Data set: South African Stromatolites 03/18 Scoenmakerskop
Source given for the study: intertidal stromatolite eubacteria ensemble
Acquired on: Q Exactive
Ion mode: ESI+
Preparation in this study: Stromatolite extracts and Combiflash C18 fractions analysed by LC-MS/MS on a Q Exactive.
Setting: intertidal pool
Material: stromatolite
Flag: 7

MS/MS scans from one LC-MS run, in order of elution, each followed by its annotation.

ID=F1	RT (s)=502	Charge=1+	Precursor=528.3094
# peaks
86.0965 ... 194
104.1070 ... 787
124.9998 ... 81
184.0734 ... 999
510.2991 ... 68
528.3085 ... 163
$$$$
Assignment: Peaks explained: 184.0734 C5H15NO4P+, 104.1070 C5H14NO+. Lipid: LPC 19:5 (C27H46NO7P, [M+H]+). Double-bond position and branching are not determined.

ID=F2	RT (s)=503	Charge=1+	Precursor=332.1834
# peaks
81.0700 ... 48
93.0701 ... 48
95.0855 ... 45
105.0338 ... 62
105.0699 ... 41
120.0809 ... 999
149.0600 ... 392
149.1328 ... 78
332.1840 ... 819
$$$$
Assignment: Ion formula C17H27NNaO4+; adduct and structure open. Another ion of the same compound would help confirm this. Confidence 0.96.

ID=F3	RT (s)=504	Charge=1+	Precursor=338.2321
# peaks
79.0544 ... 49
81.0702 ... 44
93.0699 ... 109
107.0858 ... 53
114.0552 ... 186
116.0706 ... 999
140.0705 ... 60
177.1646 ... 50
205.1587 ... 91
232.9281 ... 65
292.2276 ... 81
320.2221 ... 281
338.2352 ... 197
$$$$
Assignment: Peaks explained: 320.2221 C19H30NO3+, 116.0706 C5H10NO2+. C19H32NO4+; most likely C19H31NO4 as [M+H]+. No structure assigned. Likely class: Carboxylic acids and derivatives. Confidence 0.85.

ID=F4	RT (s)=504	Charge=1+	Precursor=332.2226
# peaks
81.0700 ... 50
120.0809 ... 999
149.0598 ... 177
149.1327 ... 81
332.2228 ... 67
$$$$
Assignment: Fragment formulas: 149.1327 C11H17+, 149.0598 C9H9O2+, 120.0809 C8H10N+, 81.0700 C6H9+. Ion formula C20H30NO3+; adduct and structure open. Confidence 1.00.

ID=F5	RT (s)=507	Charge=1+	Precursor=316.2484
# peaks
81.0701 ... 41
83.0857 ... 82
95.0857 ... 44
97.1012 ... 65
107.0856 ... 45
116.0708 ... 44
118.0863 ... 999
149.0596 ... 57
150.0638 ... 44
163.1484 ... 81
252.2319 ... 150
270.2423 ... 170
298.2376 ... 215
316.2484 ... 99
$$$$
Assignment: Peaks explained: 298.2376 C17H32NO3+, 270.2423 C16H32NO2+, 252.2319 C16H30NO+, 163.1484 C12H19+, 118.0863 C5H12NO2+, 83.0857 C6H11+. Ion formula C17H34NO4+; adduct and structure open. Confidence 1.00.

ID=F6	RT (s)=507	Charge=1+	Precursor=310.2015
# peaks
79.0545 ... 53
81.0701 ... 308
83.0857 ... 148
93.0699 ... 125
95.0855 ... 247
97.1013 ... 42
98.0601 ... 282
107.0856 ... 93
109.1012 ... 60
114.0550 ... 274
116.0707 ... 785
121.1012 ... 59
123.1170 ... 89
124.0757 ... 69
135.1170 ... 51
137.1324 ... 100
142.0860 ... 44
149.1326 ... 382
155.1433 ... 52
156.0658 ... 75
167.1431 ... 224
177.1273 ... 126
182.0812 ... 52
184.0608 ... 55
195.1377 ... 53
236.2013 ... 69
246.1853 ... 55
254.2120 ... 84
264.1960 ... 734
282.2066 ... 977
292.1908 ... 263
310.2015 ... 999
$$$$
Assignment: Peaks explained: 282.2066 C16H28NO3+, 264.1960 C16H26NO2+, 149.1326 C11H17+, 116.0707 C5H10NO2+. Ion formula C17H28NO4+; adduct and structure open. Confidence 0.99.

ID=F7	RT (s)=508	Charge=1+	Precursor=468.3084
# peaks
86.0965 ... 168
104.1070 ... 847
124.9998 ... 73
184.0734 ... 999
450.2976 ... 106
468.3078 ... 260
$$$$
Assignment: Fragments: 184.0734 C5H15NO4P+, 104.1070 C5H14NO+, 86.0965 C5H12N+. LPC 14:0, C22H46NO7P, [M+H]+; lysophosphatidylcholine by its class-specific fragments. The spectrum gives chain length, not branching or attachment site.

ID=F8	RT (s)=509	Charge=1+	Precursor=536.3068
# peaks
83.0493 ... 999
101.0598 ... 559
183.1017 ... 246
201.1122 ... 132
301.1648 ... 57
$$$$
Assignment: Peaks explained: 101.0598 C5H9O2+, 83.0493 C5H7O+. C25H46NO11+; most likely C25H42O11 as [M+NH4]+. No structure assigned. Confidence 0.94.

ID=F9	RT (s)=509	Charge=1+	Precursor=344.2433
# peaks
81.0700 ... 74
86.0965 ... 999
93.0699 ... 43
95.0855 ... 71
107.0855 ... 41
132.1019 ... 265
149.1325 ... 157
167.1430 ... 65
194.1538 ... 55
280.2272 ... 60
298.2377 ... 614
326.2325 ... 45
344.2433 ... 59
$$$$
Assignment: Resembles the [M+H]+ spectrum of 3-hydroxydecanoyl leucine (CCCCCCCC(O)CC(=O)NC(CC(C)C)C(=O)O, m/z 302.2326); the precursor differs by +C2H2O. 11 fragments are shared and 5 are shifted. Likely C18H33NO5, observed as [M+H]+. The scaffold is a hypothesis.

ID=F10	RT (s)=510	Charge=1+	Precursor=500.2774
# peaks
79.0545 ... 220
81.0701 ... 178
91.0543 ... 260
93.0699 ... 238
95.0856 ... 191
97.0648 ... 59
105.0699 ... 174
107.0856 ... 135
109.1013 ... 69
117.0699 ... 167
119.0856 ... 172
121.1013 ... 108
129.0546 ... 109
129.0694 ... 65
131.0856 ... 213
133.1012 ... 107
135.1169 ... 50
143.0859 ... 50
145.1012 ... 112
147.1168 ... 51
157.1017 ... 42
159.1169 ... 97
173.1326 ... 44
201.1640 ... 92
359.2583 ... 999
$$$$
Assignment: Fragments: 359.2583 C23H35O3+, 93.0699 C7H9+, 91.0543 C7H7+, 79.0545 C6H7+. [M+H]+ of LPE 20:5, C25H42NO7P (rule-based lipid annotation).

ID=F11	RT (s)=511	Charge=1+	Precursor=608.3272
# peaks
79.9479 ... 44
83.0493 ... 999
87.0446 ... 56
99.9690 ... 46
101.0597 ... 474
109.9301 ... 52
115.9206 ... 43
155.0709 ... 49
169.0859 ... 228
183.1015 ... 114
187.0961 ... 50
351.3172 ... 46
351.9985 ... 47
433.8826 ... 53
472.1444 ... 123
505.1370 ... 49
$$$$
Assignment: Fragment formulas: 101.0597 C5H9O2+, 83.0493 C5H7O+. C28H50NO13+; most likely C28H46O13 as [M+NH4]+. No structure assigned. Confidence 0.97.

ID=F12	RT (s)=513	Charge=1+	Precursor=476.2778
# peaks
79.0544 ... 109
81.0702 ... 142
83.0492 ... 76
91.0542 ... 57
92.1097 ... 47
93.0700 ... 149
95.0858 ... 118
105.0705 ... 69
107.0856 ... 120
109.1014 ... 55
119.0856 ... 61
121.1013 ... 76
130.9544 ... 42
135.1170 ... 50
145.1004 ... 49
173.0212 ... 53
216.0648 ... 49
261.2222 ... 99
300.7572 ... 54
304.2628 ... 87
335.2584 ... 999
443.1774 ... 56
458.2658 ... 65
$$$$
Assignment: Fragments: 335.2584 C21H35O3+, 107.0856 C8H11+, 93.0700 C7H9+, 81.0702 C6H9+. Lipid: LPE 18:3 (C23H42NO7P, [M+H]+).

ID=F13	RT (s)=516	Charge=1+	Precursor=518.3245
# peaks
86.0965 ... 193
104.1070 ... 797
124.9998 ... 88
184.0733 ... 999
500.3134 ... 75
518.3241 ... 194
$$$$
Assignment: Main product ions: 184.0733 C5H15NO4P+, 104.1070 C5H14NO+. [M+H]+ of LPC 18:3, C26H48NO7P (rule-based lipid annotation). Double-bond position and branching are not determined.

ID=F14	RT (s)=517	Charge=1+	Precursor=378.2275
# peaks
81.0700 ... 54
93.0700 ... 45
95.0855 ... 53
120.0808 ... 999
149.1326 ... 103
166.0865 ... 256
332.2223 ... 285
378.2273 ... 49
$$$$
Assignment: Peaks explained: 332.2223 C20H30NO3+, 166.0865 C9H12NO2+, 149.1326 C11H17+, 120.0808 C8H10N+. C21H32NO5+; most likely C21H31NO5 as [M+H]+. No structure assigned. Confidence 0.97.

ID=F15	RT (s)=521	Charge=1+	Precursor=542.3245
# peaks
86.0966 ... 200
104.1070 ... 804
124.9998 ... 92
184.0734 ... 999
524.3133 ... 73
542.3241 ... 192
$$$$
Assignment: Assigned ions: 524.3133 C28H47NO6P+, 184.0734 C5H15NO4P+, 124.9998 C2H6O4P+, 104.1070 C5H14NO+, 86.0966 C5H12N+. LPC 20:5, C28H48NO7P, [M+H]+; lysophosphatidylcholine by its class-specific fragments. The chain is known only by its carbons and double bonds.

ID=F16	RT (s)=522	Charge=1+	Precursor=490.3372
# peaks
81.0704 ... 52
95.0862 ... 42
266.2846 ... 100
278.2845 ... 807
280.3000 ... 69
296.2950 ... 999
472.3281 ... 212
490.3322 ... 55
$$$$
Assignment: Fragments: 472.3281 C25H46NO7+, 296.2950 C19H38NO+, 278.2845 C19H36N+, 266.2846 C18H36N+. C25H48NO8+; most likely C25H47NO8 as [M+H]+. No structure assigned. Confidence 0.85.
Chance of each structure for C25H47NO8 [M+H]+: AAL Toxin TC1, CCC(C)C(O)C(CC(C)CCCCCCCCC(O)CN)OC(=O)CC(CC(=O)O)C(=O)O: 0.48; AAL Toxin TC2, CCC(C)C(OC(=O)CC(CC(=O)O)C(=O)O)C(O)CC(C)CCCCCCCCC(O)CN: 0.23; not listed: 0.29

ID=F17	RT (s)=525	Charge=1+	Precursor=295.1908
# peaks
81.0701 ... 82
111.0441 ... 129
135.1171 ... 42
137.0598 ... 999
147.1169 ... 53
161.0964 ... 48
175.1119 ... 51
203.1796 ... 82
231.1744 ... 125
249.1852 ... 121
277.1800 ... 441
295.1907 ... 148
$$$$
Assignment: Peaks explained: 277.1800 C17H25O3+, 137.0598 C8H9O2+. Ion formula C17H27O4+; adduct and structure open. Confidence 0.99.

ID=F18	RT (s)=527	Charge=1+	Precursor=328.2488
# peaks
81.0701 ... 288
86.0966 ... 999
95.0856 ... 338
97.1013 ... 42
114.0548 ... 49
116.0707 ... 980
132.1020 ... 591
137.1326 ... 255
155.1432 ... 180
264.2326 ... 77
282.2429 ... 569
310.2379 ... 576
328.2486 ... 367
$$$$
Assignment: Fragment formulas: 310.2379 C18H32NO3+, 132.1020 C6H14NO2+, 86.0966 C5H12N+. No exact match. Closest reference: 3-hydroxydecanoyl leucine, CCCCCCCC(O)CC(=O)NC(CC(C)C)C(=O)O ([M+H]+ 302.2326), shifted by +26.0157 (+C2H2). 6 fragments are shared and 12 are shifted. Likely C18H33NO4, observed as [M+H]+. The formula is firmer than the structure.
